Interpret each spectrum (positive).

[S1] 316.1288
strong (>30%): 130.064 [C9H8N+]
medium (5-30%): 84.046 110.069 115.086 [C5H11N2O+] 131.071 [C6H11O3+] 132.080 [C9H10N+] 142.083 148.059 [C5H10NO4+] 159.091 [C10H11N2+] 197.127 199.114 223.073 270.125 298.119 [C16H16N3O3+]
ID: Ion C16H18N3O4+, likely [M+H]+ of C16H17N3O4; structure open. Retention 2.0 min.
Ranked candidates for C16H17N3O4 [M+H]+: PyroGlu-Trp, O=C1CCC(C(=O)NC(Cc2c[nH]c3ccccc23)C(=O)O)N1, p=0.10; not listed, p=0.90

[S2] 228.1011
strong (>30%): 167.072 [C12H9N+•] 168.079 182.095 [C13H12N+] 228.101 [C14H14NO2+ precursor]
medium (5-30%): 166.064 [C12H8N+] 169.085 181.093 183.098 184.110 [C13H14N+] 210.091 [C14H12NO+]
weak (<5%): 141.067
ID: Ion C14H14NO2+, likely [M+H]+ of C14H13NO2; structure open. Retention 2.3 min.
Ranked candidates for C14H13NO2 [M+H]+: 2-(3,4-dihydro-2H-carbazol-2-yl)acetic acid, O=C(O)CC1C=C2N=c3ccccc3=C2CC1, p=0.19; not listed, p=0.81

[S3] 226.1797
strong (>30%): 208.168 [C13H22NO+]
medium (5-30%): 110.059 [C6H8NO+] 209.172 226.179 [C13H24NO2+ precursor]
weak (<5%): 180.175 [C12H22N+]
ID: Ion C13H24NO2+, likely [M+H]+ of C13H23NO2; structure open. Retention 3.3 min.

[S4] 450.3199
strong (>30%): 414.301 [C26H40NO3+]
medium (5-30%): 81.069 [C6H9+] 95.085 [C7H11+] 133.100 [C10H13+] 135.118 147.105 163.147 [C12H19+] 178.129 215.159 321.259 339.268 [C24H35O+] 340.266 415.312 416.311
ID: [M+H]+ of C26H43NO5: glycodeoxycholic acid, CC(CCC(=O)NCC(=O)O)C1CCC2C3CCC4CC(O)CCC4(C)C3CC(O)C12C, or an isomer much like it. Class: Steroids and steroid derivatives. Retention 3.6 min.
Ranked candidates for C26H43NO5 [M+H]+: glycodeoxycholic acid, CC(CCC(=O)NCC(=O)O)C1CCC2C3CCC4CC(O)CCC4(C)C3CC(O)C12C, p=0.44; Glycoursodeoxycholic acid, CC(CCC(=O)NCC(=O)O)C1CCC2C3C(O)CC4CC(O)CCC4(C)C3CCC12C, p=0.07; CC(CCC(=O)NCC(=O)O)C1CCC2C3C(O)CC4CCCCC4(C)C3CC(O)C12C (in silico), p=0.04; not listed, p=0.45

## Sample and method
Study organism: Homo sapiens
Instrument: maXis
Run details: strain: Oribacterium sinus F0268; setting: anaerobic; medium: brain heart infusion broth; method: C18 reverse phase, positive ESI, maXis Impact HD; material: culture supernatant; extract: SPE, 100% methanol elution
Dataset: HMP cultures full set
